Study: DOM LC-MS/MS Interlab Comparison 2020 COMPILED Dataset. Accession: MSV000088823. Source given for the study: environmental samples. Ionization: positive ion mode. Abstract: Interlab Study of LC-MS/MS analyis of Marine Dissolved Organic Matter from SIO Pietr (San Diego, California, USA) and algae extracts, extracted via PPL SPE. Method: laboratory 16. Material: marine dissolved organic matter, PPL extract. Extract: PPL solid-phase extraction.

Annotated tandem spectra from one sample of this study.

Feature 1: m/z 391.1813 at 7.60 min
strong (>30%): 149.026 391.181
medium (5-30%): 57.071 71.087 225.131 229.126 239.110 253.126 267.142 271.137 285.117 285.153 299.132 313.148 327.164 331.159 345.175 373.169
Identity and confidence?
Best formula C21H24F2N2O3 as [M+H]+; not identified further.
Fragment ions: 391.181: precursor | 327.164: C17H23F2NO3+• | 313.148: C16H21F2NO3+• | 299.132: C15H19F2NO3+• | 285.153: C15H21F2NO2+• | 285.117: C14H17F2NO3+• | 229.126: C15H16FN+•

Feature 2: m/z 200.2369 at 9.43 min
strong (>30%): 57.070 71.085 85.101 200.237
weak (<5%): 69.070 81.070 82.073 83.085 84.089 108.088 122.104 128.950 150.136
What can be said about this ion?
Ion formula C13H30N+; adduct and structure open.
Fragment ions: 200.237: precursor | 85.101: C6H13+ | 71.085: C5H11+ | 69.070: C5H9+ | 57.070: C4H9+

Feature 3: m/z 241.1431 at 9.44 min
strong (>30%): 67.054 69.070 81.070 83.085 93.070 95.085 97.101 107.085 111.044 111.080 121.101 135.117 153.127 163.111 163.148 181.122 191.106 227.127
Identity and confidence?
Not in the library, but it fragments like Brassylic acid (O=C(O)CCCCCCCCCCCC(=O)O) offset by -4.0313 = -H4. So [M+H]+ of C13H20O4. The scaffold is a hypothesis.
Fragment ions: 163.148: C12H19+ | 135.117: C10H15+ | 121.101: C9H13+ | 111.080: C7H11O+ | 111.044: C6H7O2+ | 107.085: C8H11+ | 97.101: C7H13+ | 95.085: C7H11+ | 93.070: C7H9+ | 83.085: C6H11+ | 81.070: C6H9+ | 69.070: C5H9+ | 67.054: C5H7+

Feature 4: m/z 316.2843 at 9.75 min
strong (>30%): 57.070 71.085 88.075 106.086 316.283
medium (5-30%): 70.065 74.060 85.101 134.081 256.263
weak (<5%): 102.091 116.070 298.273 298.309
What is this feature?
C18H38NO3+; most likely C18H37NO3 as [M+H]+. No structure assigned.
Fragment ions: 316.283: precursor | 256.263: C16H34NO+ | 134.081: C5H12NO3+ | 106.086: C4H12NO2+ | 88.075: C4H10NO+ | 85.101: C6H13+ | 74.060: C3H8NO+ | 71.085: C5H11+ | 70.065: C4H8N+ | 57.070: C4H9+
Possible structures for C18H37NO3 [M+H]+ (probability): N,N-bis(2-hydroxyethyl)tetradecanamide, CCCCCCCCCCCCCC(=O)N(CCO)CCO, p=0.16 | other, p=0.84

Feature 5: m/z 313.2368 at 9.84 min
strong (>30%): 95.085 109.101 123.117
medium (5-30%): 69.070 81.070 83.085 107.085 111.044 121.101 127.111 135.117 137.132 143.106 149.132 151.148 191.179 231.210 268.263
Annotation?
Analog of FA 16:1; mass difference +58.0055, +C2H2O2. That gives C18H32O4 ([M+H]+). The scaffold is a hypothesis.
Fragment ions: 151.148: C11H19+ | 149.132: C11H17+ | 143.106: C8H15O2+ | 137.132: C10H17+ | 135.117: C10H15+ | 127.111: C8H15O+ | 123.117: C9H15+ | 121.101: C9H13+ | 109.101: C8H13+ | 107.085: C8H11+ | 95.085: C7H11+ | 83.085: C6H11+ | 81.070: C6H9+ | 69.070: C5H9+

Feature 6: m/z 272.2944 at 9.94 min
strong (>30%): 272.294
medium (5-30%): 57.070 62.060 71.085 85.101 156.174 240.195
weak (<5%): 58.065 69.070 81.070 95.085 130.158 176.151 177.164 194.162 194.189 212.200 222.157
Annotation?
C17H38NO+; most likely C17H37NO as [M+H]+. No structure assigned.
Fragment ions: 272.294: precursor | 156.174: C10H22N+ | 130.158: C8H20N+ | 95.085: C7H11+ | 85.101: C6H13+ | 81.070: C6H9+ | 71.085: C5H11+ | 69.070: C5H9+ | 62.060: C2H8NO+ | 58.065: C3H8N+ | 57.070: C4H9+

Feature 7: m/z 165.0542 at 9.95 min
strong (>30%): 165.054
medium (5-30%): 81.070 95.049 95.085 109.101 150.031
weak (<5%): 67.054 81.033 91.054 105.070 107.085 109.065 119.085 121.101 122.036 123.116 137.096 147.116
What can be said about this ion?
Ion formula C9H9O3+; adduct and structure open.
Fragment ions: 165.054: precursor | 150.031: C8H6O3+• | 122.036: C7H6O2+• | 109.065: C7H9O+ | 95.049: C6H7O+ | 91.054: C7H7+ | 81.070: C6H9+ | 81.033: C5H5O+ | 67.054: C5H7+

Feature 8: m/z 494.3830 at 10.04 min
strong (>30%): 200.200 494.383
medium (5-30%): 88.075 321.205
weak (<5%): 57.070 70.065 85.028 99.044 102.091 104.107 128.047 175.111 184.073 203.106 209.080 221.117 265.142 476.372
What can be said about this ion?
C29H52NO5+; most likely C29H51NO5 as [M+H]+. No structure assigned.
Fragment ions: 494.383: precursor | 476.372: C29H50NO4+ | 321.205: C19H29O4+ | 265.142: C15H21O4+ | 200.200: C12H26NO+ | 102.091: C5H12NO+ | 99.044: C5H7O2+ | 88.075: C4H10NO+ | 85.028: C4H5O2+
